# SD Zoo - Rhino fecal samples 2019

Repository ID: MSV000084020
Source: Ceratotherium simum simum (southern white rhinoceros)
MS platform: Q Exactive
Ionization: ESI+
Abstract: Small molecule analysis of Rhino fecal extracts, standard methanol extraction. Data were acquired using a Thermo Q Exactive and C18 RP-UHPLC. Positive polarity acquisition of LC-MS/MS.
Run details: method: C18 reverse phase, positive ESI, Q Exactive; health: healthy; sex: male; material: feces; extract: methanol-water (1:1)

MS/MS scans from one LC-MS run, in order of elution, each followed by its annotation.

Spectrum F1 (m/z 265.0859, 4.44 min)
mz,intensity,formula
95.086,7,
122.862,6,
127.933,6,
141.874,6,
237.092,8,C16H13O2+ loss of CO
247.076,66,C17H11O2+ loss of H2O
257.093,6,
265.085,100,C17H13O3+ (precursor)
Result: Ion formula C17H13O3+; adduct and structure open. Estimated probability 0.96.

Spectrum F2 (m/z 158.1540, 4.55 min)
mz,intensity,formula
57.070,13,C4H9+
90.977,2,
102.091,41,C5H12NO+ loss of C4H8
116.107,1,
125.002,1,
158.154,100,C9H20NO+ (precursor)
Result: Likely formula C9H19NO ([M+H]+, ion C9H20NO+). Estimated probability 0.97.

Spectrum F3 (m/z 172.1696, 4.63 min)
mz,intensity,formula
57.070,28,C4H9+
60.045,100,C2H6NO+
71.086,32,C5H11+
99.003,8,
100.112,10,C6H14N+ loss of C4H8O
122.019,31,
131.085,7,
148.978,22,
150.014,62,
172.170,63,C10H22NO+ (precursor)
Result: Likely formula C10H21NO ([M+H]+, ion C10H22NO+). Estimated probability 0.97.
Ranked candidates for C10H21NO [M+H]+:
N-octan-3-ylacetamide, CCCCCC(CC)NC(C)=O: 10%
other: 90%

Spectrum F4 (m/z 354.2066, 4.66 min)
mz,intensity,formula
70.066,6,C4H8N+
84.081,9,C5H10N+
137.059,4,
194.782,4,
269.117,4,C17H17O3+ loss of C5H11N
277.124,5,
281.117,4,C18H17O3+ loss of C4H11N
283.133,20,C18H19O3+ loss of C4H9N
305.154,16,C21H21O2+ loss of CH7NO
354.207,100,C22H28NO3+ (precursor)
Result: Ion formula C22H28NO3+; adduct and structure open. Estimated probability 0.98.

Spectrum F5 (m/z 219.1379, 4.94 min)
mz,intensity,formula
113.950,7,
163.076,15,C10H11O2+ loss of C4H8
173.132,6,C13H17+ loss of CH2O2
200.244,6,
219.138,100,C14H19O2+ (precursor)
Result: Ion formula C14H19O2+; adduct and structure open. Estimated probability 0.99.
Ranked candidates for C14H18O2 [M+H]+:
2-[4-(3-methylbut-3-enyl)phenyl]propanoic acid, C=C(C)CCc1ccc(C(C)C(=O)O)cc1: 7%
2-[4-(3-methylbut-2-enyl)phenyl]propanoic acid, CC(C)=CCc1ccc(C(C)C(=O)O)cc1: 5%
other: 88%
